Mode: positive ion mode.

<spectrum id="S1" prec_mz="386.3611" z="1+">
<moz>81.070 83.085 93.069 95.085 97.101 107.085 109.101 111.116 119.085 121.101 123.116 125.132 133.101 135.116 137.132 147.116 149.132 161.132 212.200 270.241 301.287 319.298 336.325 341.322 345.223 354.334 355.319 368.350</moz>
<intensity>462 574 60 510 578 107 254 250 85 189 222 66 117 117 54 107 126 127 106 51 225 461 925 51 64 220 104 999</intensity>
<assignment>"C6H9+" "C6H11+" "C7H9+" "C7H11+" "C7H13+" "C8H11+" "C8H13+" "C8H15+" "C9H11+" "C9H13+" "C9H15+" "C9H17+" "C10H13+" "C10H15+" "C10H17+" "C11H15+" "C11H17+" "C12H17+" "C13H26NO+" "C16H32NO2+" "C22H37+" "C22H39O+" "C22H42NO+" "" "" "C22H44NO2+" "C22H43O3+" "C23H46NO2+"</assignment>
</spectrum>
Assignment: C23H48NO3+; most likely C23H47NO3 as [M+H]+. No structure assigned. Class: Fatty Acyls. (p = 0.88). RT = 11.0 min

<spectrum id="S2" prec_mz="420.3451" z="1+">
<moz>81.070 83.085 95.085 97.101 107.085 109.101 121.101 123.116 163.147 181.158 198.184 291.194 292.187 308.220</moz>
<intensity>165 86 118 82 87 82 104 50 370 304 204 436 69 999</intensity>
<assignment>"C6H9+" "C6H11+" "C7H11+" "C7H13+" "C8H11+" "C8H13+" "C9H13+" "C9H15+" "C12H19+" "C12H21O+" "C12H24NO+" "C18H27O3+" "" "C18H30NO3+"</assignment>
</spectrum>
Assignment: C26H46NO3+; most likely C26H45NO3 as [M+H]+. No structure assigned. (p = 0.85). RT = 11.1 min

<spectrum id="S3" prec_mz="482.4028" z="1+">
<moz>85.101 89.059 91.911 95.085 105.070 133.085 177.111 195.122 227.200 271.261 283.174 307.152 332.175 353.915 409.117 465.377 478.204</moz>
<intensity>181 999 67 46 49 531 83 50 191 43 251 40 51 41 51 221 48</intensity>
<assignment>"C6H13+" "" "" "C7H11+" "C8H9+" "" "" "C8H19O5+" "C14H27O2+" "" "C12H27O7+" "" "" "" "" "C25H53O7+" ""</assignment>
</spectrum>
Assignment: C25H56NO7+; most likely C25H52O7 as [M+NH4]+. No structure assigned. Class: Organooxygen compounds. (p = 0.95). RT = 11.1 min.
Possible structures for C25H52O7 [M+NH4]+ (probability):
  CCCCCCCCCCCCCOCCOCCOCCOCCOCCOCCO 0.30
  CC(C)CCCCCCCCCCOCCOCCOCCOCCOCCOCCO 0.09
  something else 0.61

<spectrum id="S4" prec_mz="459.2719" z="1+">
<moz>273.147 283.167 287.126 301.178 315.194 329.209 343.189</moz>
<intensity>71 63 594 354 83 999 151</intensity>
<assignment>"C17H21O3+" "C19H23O2+" "C17H19O4+" "C19H25O3+" "C20H27O3+" "C21H29O3+" "C21H27O4+"</assignment>
</spectrum>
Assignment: The ion is C27H39O6+. (p = 0.99). RT = 11.3 min

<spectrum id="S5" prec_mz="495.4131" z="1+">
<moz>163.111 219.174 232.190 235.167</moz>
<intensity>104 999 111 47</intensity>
<assignment>"C11H15O+" "C15H23O+" "C12H26NO3+" "C15H23O2+"</assignment>
</spectrum>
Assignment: The ion is best explained as C29H55N2O4+. RT = 11.3 min

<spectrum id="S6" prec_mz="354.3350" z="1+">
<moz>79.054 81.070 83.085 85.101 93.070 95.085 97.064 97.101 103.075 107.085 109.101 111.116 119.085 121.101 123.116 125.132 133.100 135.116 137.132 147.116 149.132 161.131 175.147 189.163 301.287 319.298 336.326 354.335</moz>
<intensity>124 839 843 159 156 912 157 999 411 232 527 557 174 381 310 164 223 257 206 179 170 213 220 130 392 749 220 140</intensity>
<assignment>"C6H7+" "C6H9+" "C6H11+" "C6H13+" "C7H9+" "C7H11+" "C6H9O+" "C7H13+" "C5H11O2+" "C8H11+" "C8H13+" "C8H15+" "C9H11+" "C9H13+" "C9H15+" "C9H17+" "C10H13+" "C10H15+" "C10H17+" "C11H15+" "C11H17+" "C12H17+" "C13H19+" "C14H21+" "C22H37+" "C22H39O+" "C22H42NO+" "C22H44NO2+ precursor"</assignment>
</spectrum>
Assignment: The ion is C22H44NO2+. (p = 0.96). RT = 11.3 min

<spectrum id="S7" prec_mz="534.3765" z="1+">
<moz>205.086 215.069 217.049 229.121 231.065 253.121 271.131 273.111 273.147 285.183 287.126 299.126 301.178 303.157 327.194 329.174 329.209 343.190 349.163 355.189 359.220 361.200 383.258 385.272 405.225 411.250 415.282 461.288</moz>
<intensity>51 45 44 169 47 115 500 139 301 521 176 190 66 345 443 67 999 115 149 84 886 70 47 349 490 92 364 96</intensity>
<assignment>"C12H13O3+" "C13H11O3+" "C12H9O4+" "C15H17O2+" "C13H11O4+" "C17H17O2+" "C17H19O3+" "C16H17O4+" "C17H21O3+" "C19H25O2+" "C17H19O4+" "" "C19H25O3+" "C18H23O4+" "" "" "C21H29O3+" "" "C19H25O6+" "" "C22H31O4+" "C21H29O5+" "" "C25H37O3+" "C23H33O6+" "" "C26H39O4+" "C27H41O6+"</assignment>
</spectrum>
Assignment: C31H52NO6+; most likely C31H48O6 as [M+NH4]+. No structure assigned. (p = 0.94). RT = 11.4 min

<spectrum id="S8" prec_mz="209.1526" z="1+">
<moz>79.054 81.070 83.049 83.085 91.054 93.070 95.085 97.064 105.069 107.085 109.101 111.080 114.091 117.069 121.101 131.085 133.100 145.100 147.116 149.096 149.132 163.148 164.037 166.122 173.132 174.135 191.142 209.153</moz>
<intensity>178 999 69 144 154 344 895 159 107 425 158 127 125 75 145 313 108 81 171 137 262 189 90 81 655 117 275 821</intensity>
<assignment>"C6H7+" "C6H9+" "C5H7O+" "C6H11+" "C7H7+" "C7H9+" "C7H11+" "C6H9O+" "C8H9+" "C8H11+" "C8H13+" "C7H11O+" "" "" "C9H13+" "C10H11+" "C10H13+" "C11H13+" "C11H15+" "C10H13O+" "C11H17+" "C12H19+" "" "" "C13H17+" "" "C13H19O+" "C13H21O2+ precursor"</assignment>
</spectrum>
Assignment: The ion is C13H21O2+. (p = 1.00). RT = 11.4 min

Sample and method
Source given for the study: environmental samples
Mass spectrometer: Q Exactive
Run details: method: C18 reverse phase, positive mode, Q Exactive; setting: Amazon rain-forest soil; material: soil dissolved organic matter; extract: solid phase extraction (PPL), methanol
Dataset: Soil DOM
